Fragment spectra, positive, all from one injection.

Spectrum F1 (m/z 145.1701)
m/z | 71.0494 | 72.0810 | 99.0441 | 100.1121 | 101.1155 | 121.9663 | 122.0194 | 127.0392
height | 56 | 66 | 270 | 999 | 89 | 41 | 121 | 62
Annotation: Ion C8H21N2+, likely [M+H]+ of C8H20N2; structure open. Class: Organonitrogen compounds. (p = 0.95). tR 0.1 min.
Peak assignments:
  100.1121 = C6H14N+
  72.0810 = C4H10N+

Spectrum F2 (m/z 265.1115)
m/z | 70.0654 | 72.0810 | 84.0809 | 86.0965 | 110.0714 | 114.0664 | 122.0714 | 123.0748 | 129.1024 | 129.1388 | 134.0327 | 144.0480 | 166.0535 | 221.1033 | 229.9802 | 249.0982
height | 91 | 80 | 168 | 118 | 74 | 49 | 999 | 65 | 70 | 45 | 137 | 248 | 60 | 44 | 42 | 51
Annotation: Ion formula C12H17N4OS+; adduct and structure open. Class: Diazines. (p = 0.99). tR 0.2 min.
Peak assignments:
  144.0480 = C6H10NOS+
  129.1024 = C6H13N2O+
  122.0714 = C6H8N3+
  114.0664 = C4H8N3O+
  110.0714 = C5H8N3+
  86.0965 = C5H12N+
  84.0809 = C5H10N+
  72.0810 = C4H10N+
  70.0654 = C4H8N+

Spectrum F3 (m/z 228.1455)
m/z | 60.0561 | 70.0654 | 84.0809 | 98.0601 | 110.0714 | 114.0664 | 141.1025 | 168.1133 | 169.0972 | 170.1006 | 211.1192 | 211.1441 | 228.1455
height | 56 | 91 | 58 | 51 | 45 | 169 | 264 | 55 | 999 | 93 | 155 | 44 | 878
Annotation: Ion C9H18N5O2+, likely [M+H]+ of C9H17N5O2; structure open. Class: Carboxylic acids and derivatives. (p = 0.92). tR 0.3 min.
Structure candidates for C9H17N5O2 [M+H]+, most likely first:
  0.13 CC1NC(=O)C(CCCNC(=N)N)NC1=O (in silico)
  0.87 not listed
Peak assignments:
  228.1455 = C9H18N5O2+ (precursor)
  211.1192 = C9H15N4O2+
  169.0972 = C8H13N2O2+
  168.1133 = C8H14N3O+
  141.1025 = C7H13N2O+
  114.0664 = C4H8N3O+
  110.0714 = C5H8N3+
  98.0601 = C5H8NO+
  84.0809 = C5H10N+
  70.0654 = C4H8N+

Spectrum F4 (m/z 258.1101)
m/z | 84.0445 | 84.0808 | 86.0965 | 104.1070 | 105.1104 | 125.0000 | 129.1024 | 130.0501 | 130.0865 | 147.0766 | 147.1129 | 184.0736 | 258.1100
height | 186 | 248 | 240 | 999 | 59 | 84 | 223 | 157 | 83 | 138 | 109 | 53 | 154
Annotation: Ion formula C8H21NO6P+; adduct and structure open. (p = 0.99). tR 0.3 min.
Peak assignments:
  258.1100 = C8H21NO6P+ (precursor)
  184.0736 = C5H15NO4P+
  130.0865 = C6H12NO2+
  130.0501 = C5H8NO3+
  125.0000 = C2H6O4P+
  104.1070 = C5H14NO+
  86.0965 = C5H12N+
  84.0808 = C5H10N+
  84.0445 = C4H6NO+

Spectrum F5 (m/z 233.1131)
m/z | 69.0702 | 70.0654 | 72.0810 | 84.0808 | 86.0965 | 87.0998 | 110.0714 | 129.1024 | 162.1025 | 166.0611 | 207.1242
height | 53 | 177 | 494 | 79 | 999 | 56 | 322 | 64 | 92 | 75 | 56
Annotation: Ion C9H17N2O5+, likely [M+H]+ of C9H16N2O5; structure open. Class: Carboxylic acids and derivatives. (p = 0.99). tR 0.3 min.
Structure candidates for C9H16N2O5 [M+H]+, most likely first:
  0.10 H-val-asp-oh, CC(C)C(N)C(=O)NC(CC(=O)O)C(=O)O
  0.90 not listed
Peak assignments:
  129.1024 = C6H13N2O+
  86.0965 = C5H12N+
  84.0808 = C5H10N+
  72.0810 = C4H10N+
  70.0654 = C4H8N+
  69.0702 = C5H9+

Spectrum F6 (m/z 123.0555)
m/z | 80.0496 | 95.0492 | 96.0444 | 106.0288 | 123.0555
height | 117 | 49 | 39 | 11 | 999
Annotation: Nicotinamide, NC(=O)c1cccnc1; C6H6N2O, [M+H]+. No standard was run. Class: Pyridines and derivatives. (p = 0.93). tR 0.3 min.
Structure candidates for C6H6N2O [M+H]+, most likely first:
  0.93 Nicotinamide, NC(=O)c1cccnc1
  0.07 not listed
Peak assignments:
  123.0555 = C6H7N2O+ (precursor)
  106.0288 = C6H4NO+
  96.0444 = C5H6NO+
  80.0496 = C5H6N+

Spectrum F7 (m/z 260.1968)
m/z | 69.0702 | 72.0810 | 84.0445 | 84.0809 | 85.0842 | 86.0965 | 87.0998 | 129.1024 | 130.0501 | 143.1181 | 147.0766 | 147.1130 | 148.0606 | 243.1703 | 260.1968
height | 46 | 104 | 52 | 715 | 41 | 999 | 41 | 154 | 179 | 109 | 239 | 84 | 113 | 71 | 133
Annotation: Ion C12H26N3O3+, likely [M+H]+ of C12H25N3O3; structure open. Class: Carboxylic acids and derivatives. (p = 0.99). tR 0.3 min.
Structure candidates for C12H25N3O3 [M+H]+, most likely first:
  0.17 isoleucyl-lysine, CCC(C)C(N)C(=O)NC(CCCCN)C(=O)O
  0.10 leucyllysine, CC(C)CC(N)C(=O)NC(CCCCN)C(=O)O
  0.04 H-Lys-Leu-OH, CC(C)CC(NC(=O)C(N)CCCCN)C(=O)O
  0.04 Lysyl-Isoleucine, CCC(C)C(NC(=O)C(N)CCCCN)C(=O)O
  0.65 not listed
Peak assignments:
  260.1968 = C12H26N3O3+ (precursor)
  243.1703 = C12H23N2O3+
  147.1130 = C6H15N2O2+
  147.0766 = C5H11N2O3+
  143.1181 = C7H15N2O+
  130.0501 = C5H8NO3+
  129.1024 = C6H13N2O+
  86.0965 = C5H12N+
  84.0809 = C5H10N+
  84.0445 = C4H6NO+
  72.0810 = C4H10N+
  69.0702 = C5H9+

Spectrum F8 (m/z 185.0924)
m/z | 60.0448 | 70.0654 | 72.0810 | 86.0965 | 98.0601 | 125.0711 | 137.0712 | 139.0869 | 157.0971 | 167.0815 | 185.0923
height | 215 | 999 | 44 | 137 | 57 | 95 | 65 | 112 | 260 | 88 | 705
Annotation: Ion formula C8H13N2O3+; adduct and structure open. Class: Carboxylic acids and derivatives. Possibly formed in the source. (p = 1.00). tR 0.4 min.
Peak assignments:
  185.0923 = C8H13N2O3+ (precursor)
  167.0815 = C8H11N2O2+
  157.0971 = C7H13N2O2+
  139.0869 = C7H11N2O+
  137.0712 = C7H9N2O+
  125.0711 = C6H9N2O+
  98.0601 = C5H8NO+
  86.0965 = C5H12N+
  72.0810 = C4H10N+
  70.0654 = C4H8N+
  60.0448 = C2H6NO+

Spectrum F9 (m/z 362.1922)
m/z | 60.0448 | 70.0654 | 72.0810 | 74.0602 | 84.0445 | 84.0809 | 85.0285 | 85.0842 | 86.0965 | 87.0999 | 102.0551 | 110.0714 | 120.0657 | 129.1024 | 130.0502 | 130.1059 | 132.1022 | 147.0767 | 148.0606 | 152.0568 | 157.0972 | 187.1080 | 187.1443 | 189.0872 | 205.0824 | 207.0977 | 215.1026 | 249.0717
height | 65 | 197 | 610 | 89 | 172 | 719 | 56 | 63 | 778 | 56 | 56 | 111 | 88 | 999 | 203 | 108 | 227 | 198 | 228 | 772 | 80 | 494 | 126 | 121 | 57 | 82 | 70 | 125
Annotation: Ion C15H28N3O7+, likely [M+H]+ of C15H27N3O7; structure open. (p = 1.00). tR 0.4 min.
Peak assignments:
  249.0717 = C8H13N2O7+
  215.1026 = C9H15N2O4+
  207.0977 = C7H15N2O5+
  205.0824 = C7H13N2O5+
  189.0872 = C7H13N2O4+
  187.1443 = C9H19N2O2+
  187.1080 = C8H15N2O3+
  157.0972 = C7H13N2O2+
  148.0606 = C5H10NO4+
  147.0767 = C5H11N2O3+
  132.1022 = C6H14NO2+
  130.0502 = C5H8NO3+
  129.1024 = C6H13N2O+
  120.0657 = C4H10NO3+
  110.0714 = C5H8N3+
  102.0551 = C4H8NO2+
  86.0965 = C5H12N+
  85.0285 = C4H5O2+
  84.0809 = C5H10N+
  84.0445 = C4H6NO+
  74.0602 = C3H8NO+
  72.0810 = C4H10N+
  70.0654 = C4H8N+
  60.0448 = C2H6NO+

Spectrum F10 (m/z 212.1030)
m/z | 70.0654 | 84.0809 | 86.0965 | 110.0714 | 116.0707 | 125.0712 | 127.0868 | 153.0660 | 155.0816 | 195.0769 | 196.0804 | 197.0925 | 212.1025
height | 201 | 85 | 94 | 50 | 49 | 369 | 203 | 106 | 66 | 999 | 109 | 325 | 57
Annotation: Ion formula C9H14N3O3+; adduct and structure open. Class: Carboxylic acids and derivatives. (p = 0.99). tR 0.4 min.
Peak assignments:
  212.1025 = C9H14N3O3+ (precursor)
  195.0769 = C9H11N2O3+
  155.0816 = C7H11N2O2+
  153.0660 = C7H9N2O2+
  127.0868 = C6H11N2O+
  125.0712 = C6H9N2O+
  116.0707 = C5H10NO2+
  110.0714 = C5H8N3+
  86.0965 = C5H12N+
  84.0809 = C5H10N+
  70.0654 = C4H8N+

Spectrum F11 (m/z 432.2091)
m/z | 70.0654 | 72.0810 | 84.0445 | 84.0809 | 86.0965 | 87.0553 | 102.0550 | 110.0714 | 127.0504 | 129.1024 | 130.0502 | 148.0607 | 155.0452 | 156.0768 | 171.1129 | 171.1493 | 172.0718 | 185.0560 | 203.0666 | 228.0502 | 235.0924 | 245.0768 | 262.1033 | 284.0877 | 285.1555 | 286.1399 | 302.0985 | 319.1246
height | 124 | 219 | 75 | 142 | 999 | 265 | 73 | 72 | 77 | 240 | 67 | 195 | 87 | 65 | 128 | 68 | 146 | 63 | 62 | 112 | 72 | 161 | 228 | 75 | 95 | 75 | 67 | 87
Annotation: Ion C17H30N5O8+, likely [M+H]+ of C17H29N5O8; structure open. (p = 1.00). tR 0.4 min.
Structure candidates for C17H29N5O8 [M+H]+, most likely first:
  0.10 CCC(C)C(N)C(=O)NCC(=O)NC(CC(N)=O)C(=O)NC(CCC(=O)O)C(=O)O (in silico)
  0.90 not listed
Peak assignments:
  319.1246 = C11H19N4O7+
  302.0985 = C11H16N3O7+
  286.1399 = C12H20N3O5+
  284.0877 = C11H14N3O6+
  262.1033 = C9H16N3O6+
  245.0768 = C9H13N2O6+
  235.0924 = C8H15N2O6+
  228.0502 = C9H10NO6+
  203.0666 = C7H11N2O5+
  185.0560 = C7H9N2O4+
  172.0718 = C6H10N3O3+
  171.1493 = C9H19N2O+
  171.1129 = C8H15N2O2+
  156.0768 = C6H10N3O2+
  155.0452 = C6H7N2O3+
  148.0607 = C5H10NO4+
  130.0502 = C5H8NO3+
  129.1024 = C6H13N2O+
  127.0504 = C5H7N2O2+
  110.0714 = C5H8N3+
  102.0550 = C4H8NO2+
  87.0553 = C3H7N2O+
  86.0965 = C5H12N+
  84.0809 = C5H10N+
  84.0445 = C4H6NO+
  72.0810 = C4H10N+
  70.0654 = C4H8N+

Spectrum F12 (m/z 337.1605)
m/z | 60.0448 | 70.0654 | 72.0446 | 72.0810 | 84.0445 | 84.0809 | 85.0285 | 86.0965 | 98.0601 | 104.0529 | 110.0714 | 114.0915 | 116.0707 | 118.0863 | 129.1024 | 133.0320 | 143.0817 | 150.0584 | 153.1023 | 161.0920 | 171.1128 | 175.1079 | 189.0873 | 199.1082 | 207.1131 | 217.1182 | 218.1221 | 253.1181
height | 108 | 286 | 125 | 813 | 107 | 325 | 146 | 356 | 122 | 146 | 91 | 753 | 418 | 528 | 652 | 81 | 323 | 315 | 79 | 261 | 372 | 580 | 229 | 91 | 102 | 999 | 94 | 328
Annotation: Ion C13H25N2O8+, likely [M+H]+ of C13H24N2O8; structure open. Class: Carboxylic acids and derivatives. (p = 0.94). tR 0.4 min.
Peak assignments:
  253.1181 = C12H17N2O4+
  217.1182 = C9H17N2O4+
  207.1131 = C11H15N2O2+
  199.1082 = C9H15N2O3+
  189.0873 = C7H13N2O4+
  175.1079 = C7H15N2O3+
  171.1128 = C8H15N2O2+
  161.0920 = C6H13N2O3+
  153.1023 = C8H13N2O+
  143.0817 = C6H11N2O2+
  129.1024 = C6H13N2O+
  118.0863 = C5H12NO2+
  116.0707 = C5H10NO2+
  114.0915 = C6H12NO+
  98.0601 = C5H8NO+
  86.0965 = C5H12N+
  85.0285 = C4H5O2+
  84.0809 = C5H10N+
  84.0445 = C4H6NO+
  72.0810 = C4H10N+
  72.0446 = C3H6NO+
  70.0654 = C4H8N+
  60.0448 = C2H6NO+

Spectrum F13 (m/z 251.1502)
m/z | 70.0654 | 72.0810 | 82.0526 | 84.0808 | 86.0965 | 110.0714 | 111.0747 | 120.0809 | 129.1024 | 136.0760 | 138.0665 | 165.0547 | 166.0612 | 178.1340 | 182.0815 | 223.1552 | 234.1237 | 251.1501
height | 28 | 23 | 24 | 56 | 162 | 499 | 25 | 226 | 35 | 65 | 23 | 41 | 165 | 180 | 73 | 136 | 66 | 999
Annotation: Ion formula C12H19N4O2+; adduct and structure open. Class: Carboxylic acids and derivatives. (p = 0.99). tR 0.4 min.
Peak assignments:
  251.1501 = C12H19N4O2+ (precursor)
  234.1237 = C12H16N3O2+
  223.1552 = C11H19N4O+
  178.1340 = C10H16N3+
  166.0612 = C7H8N3O2+
  138.0665 = C6H8N3O+
  136.0760 = C8H10NO+
  129.1024 = C6H13N2O+
  120.0809 = C8H10N+
  110.0714 = C5H8N3+
  86.0965 = C5H12N+
  84.0808 = C5H10N+
  72.0810 = C4H10N+
  70.0654 = C4H8N+

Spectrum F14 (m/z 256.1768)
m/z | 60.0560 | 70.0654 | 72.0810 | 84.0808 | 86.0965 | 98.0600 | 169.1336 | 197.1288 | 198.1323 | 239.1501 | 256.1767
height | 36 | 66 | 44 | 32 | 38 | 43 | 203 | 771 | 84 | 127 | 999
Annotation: Ion C11H22N5O2+, likely [M+H]+ of C11H21N5O2; structure open. Class: Carboxylic acids and derivatives. (p = 0.99). tR 0.4 min.
Structure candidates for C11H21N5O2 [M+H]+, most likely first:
  0.18 CC(C)C1NC(=O)C(CCCNC(=N)N)NC1=O (in silico)
  0.82 not listed
Peak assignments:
  256.1767 = C11H22N5O2+ (precursor)
  239.1501 = C11H19N4O2+
  197.1288 = C10H17N2O2+
  169.1336 = C9H17N2O+
  98.0600 = C5H8NO+
  86.0965 = C5H12N+
  84.0808 = C5H10N+
  72.0810 = C4H10N+
  70.0654 = C4H8N+

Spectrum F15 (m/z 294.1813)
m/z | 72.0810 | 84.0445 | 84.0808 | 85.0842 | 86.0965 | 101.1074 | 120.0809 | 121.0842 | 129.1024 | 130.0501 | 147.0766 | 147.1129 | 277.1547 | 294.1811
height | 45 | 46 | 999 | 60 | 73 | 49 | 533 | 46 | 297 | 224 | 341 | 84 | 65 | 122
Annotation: Ion C15H24N3O3+, likely [M+H]+ of C15H23N3O3; structure open. Class: Carboxylic acids and derivatives. (p = 0.98). tR 0.4 min.
Structure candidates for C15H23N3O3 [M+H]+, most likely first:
  0.47 Lysylphenylalanine, NCCCCC(N)C(=O)NC(Cc1ccccc1)C(=O)O
  0.11 phenylalanyllysine, NCCCCC(NC(=O)C(N)Cc1ccccc1)C(=O)O
  0.42 not listed
Peak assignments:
  294.1811 = C15H24N3O3+ (precursor)
  277.1547 = C15H21N2O3+
  147.1129 = C6H15N2O2+
  147.0766 = C5H11N2O3+
  130.0501 = C5H8NO3+
  129.1024 = C6H13N2O+
  120.0809 = C8H10N+
  101.1074 = C5H13N2+
  86.0965 = C5H12N+
  84.0808 = C5H10N+
  84.0445 = C4H6NO+
  72.0810 = C4H10N+

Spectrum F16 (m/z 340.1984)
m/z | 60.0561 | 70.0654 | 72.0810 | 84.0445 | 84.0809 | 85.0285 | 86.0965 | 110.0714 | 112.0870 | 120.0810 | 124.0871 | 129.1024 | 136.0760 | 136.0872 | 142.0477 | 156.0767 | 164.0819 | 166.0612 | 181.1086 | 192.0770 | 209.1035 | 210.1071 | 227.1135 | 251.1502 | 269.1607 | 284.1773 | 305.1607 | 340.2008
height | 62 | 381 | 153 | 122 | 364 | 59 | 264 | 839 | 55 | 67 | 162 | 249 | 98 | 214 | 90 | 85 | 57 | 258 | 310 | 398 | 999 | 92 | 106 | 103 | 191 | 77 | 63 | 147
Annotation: Ion C15H26N5O4+, likely [M+H]+ of C15H25N5O4; structure open. Class: Polypeptides. (p = 0.95). tR 0.4 min.
Structure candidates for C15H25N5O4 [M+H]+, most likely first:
  0.14 CCC(C)C(NC(=O)C(Cc1cnc[nH]1)NC(=O)C(C)N)C(=O)O
  0.13 CC(C)CC(NC(=O)C(Cc1cnc[nH]1)NC(=O)C(C)N)C(=O)O
  0.73 not listed
Peak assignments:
  340.2008 = C15H26N5O4+ (precursor)
  305.1607 = C15H21N4O3+
  269.1607 = C12H21N4O3+
  251.1502 = C12H19N4O2+
  227.1135 = C9H15N4O3+
  209.1035 = C9H13N4O2+
  192.0770 = C9H10N3O2+
  181.1086 = C8H13N4O+
  166.0612 = C7H8N3O2+
  164.0819 = C8H10N3O+
  156.0767 = C6H10N3O2+
  136.0872 = C7H10N3+
  136.0760 = C8H10NO+
  129.1024 = C6H13N2O+
  124.0871 = C6H10N3+
  120.0810 = C8H10N+
  112.0870 = C5H10N3+
  110.0714 = C5H8N3+
  86.0965 = C5H12N+
  85.0285 = C4H5O2+
  84.0809 = C5H10N+
  84.0445 = C4H6NO+
  72.0810 = C4H10N+
  70.0654 = C4H8N+

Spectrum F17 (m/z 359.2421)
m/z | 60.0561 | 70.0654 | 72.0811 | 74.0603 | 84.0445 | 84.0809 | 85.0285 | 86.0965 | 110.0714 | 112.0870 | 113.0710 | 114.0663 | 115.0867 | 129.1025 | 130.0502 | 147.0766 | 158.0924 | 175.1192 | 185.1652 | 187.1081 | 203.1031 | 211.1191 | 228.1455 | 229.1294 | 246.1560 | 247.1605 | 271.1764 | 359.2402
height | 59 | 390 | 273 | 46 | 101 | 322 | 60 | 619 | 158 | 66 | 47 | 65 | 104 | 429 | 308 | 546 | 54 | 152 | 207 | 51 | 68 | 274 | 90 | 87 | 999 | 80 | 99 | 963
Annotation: Ion C15H31N6O4+, likely [M+H]+ of C15H30N6O4; structure open. Class: Polypeptides. (p = 0.96). tR 0.5 min.
Peak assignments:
  359.2402 = C15H31N6O4+ (precursor)
  271.1764 = C12H23N4O3+
  246.1560 = C9H20N5O3+
  229.1294 = C9H17N4O3+
  228.1455 = C9H18N5O2+
  211.1191 = C9H15N4O2+
  203.1031 = C8H15N2O4+
  187.1081 = C8H15N2O3+
  185.1652 = C10H21N2O+
  175.1192 = C6H15N4O2+
  158.0924 = C6H12N3O2+
  147.0766 = C5H11N2O3+
  130.0502 = C5H8NO3+
  129.1025 = C6H13N2O+
  115.0867 = C5H11N2O+
  114.0663 = C4H8N3O+
  113.0710 = C5H9N2O+
  112.0870 = C5H10N3+
  110.0714 = C5H8N3+
  86.0965 = C5H12N+
  85.0285 = C4H5O2+
  84.0809 = C5H10N+
  84.0445 = C4H6NO+
  74.0603 = C3H8NO+
  72.0811 = C4H10N+
  70.0654 = C4H8N+

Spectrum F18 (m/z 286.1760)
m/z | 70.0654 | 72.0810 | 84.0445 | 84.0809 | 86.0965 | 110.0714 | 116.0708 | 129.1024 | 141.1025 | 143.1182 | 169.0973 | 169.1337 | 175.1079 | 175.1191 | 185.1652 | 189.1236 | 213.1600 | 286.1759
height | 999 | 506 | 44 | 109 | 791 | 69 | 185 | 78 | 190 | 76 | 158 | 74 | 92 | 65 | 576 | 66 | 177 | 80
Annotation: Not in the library, but it fragments like Pro-ile (CCC(C)C(NC(=O)C1CCCN1)C(=O)O) offset by +57.0215 = +C2H3NO. Likely C13H23N3O4, observed as [M+H]+. The link is tentative. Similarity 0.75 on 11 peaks. tR 0.6 min.
Peak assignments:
  286.1759 = C13H24N3O4+ (precursor)
  189.1236 = C8H17N2O3+
  185.1652 = C10H21N2O+
  143.1182 = C7H15N2O+
  141.1025 = C7H13N2O+
  129.1024 = C6H13N2O+
  116.0708 = C5H10NO2+
  110.0714 = C5H8N3+
  86.0965 = C5H12N+
  84.0809 = C5H10N+
  84.0445 = C4H6NO+
  72.0810 = C4H10N+
  70.0654 = C4H8N+

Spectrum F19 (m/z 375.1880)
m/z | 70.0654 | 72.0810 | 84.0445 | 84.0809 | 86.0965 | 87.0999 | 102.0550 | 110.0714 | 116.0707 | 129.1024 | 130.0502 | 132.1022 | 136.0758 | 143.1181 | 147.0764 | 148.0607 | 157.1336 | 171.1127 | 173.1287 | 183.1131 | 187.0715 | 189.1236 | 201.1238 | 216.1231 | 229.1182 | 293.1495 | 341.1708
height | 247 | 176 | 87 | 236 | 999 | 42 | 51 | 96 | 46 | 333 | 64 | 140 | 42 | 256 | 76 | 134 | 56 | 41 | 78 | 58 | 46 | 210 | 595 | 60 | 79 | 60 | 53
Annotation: Ion C15H27N4O7+, likely [M+H]+ of C15H26N4O7; structure open. Class: Polypeptides. (p = 0.95). tR 0.6 min.
Peak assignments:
  229.1182 = C10H17N2O4+
  216.1231 = C10H18NO4+
  201.1238 = C9H17N2O3+
  189.1236 = C8H17N2O3+
  187.0715 = C7H11N2O4+
  183.1131 = C9H15N2O2+
  173.1287 = C8H17N2O2+
  171.1127 = C8H15N2O2+
  157.1336 = C8H17N2O+
  148.0607 = C5H10NO4+
  147.0764 = C5H11N2O3+
  143.1181 = C7H15N2O+
  136.0758 = C8H10NO+
  132.1022 = C6H14NO2+
  130.0502 = C5H8NO3+
  129.1024 = C6H13N2O+
  116.0707 = C5H10NO2+
  110.0714 = C5H8N3+
  102.0550 = C4H8NO2+
  86.0965 = C5H12N+
  84.0809 = C5H10N+
  84.0445 = C4H6NO+
  72.0810 = C4H10N+
  70.0654 = C4H8N+

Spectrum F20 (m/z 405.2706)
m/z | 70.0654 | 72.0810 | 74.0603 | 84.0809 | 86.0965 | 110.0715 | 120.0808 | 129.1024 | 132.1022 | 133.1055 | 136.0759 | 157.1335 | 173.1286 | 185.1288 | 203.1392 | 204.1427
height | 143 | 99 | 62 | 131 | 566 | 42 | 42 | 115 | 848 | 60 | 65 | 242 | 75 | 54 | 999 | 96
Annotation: Ion formula C18H37N4O6+; adduct and structure open. (p = 0.93). tR 0.6 min.
Peak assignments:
  203.1392 = C9H19N2O3+
  185.1288 = C9H17N2O2+
  173.1286 = C8H17N2O2+
  157.1335 = C8H17N2O+
  136.0759 = C8H10NO+
  132.1022 = C6H14NO2+
  129.1024 = C6H13N2O+
  120.0808 = C8H10N+
  110.0715 = C5H8N3+
  86.0965 = C5H12N+
  84.0809 = C5H10N+
  74.0603 = C3H8NO+
  72.0810 = C4H10N+
  70.0654 = C4H8N+

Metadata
Organism or sample type: Prevotella stercorea
Acquired on: Q Exactive
Preparation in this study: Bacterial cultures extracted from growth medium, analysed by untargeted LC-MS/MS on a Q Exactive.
Strain: G000235885 | Leyella stercorea DSM 18206
Data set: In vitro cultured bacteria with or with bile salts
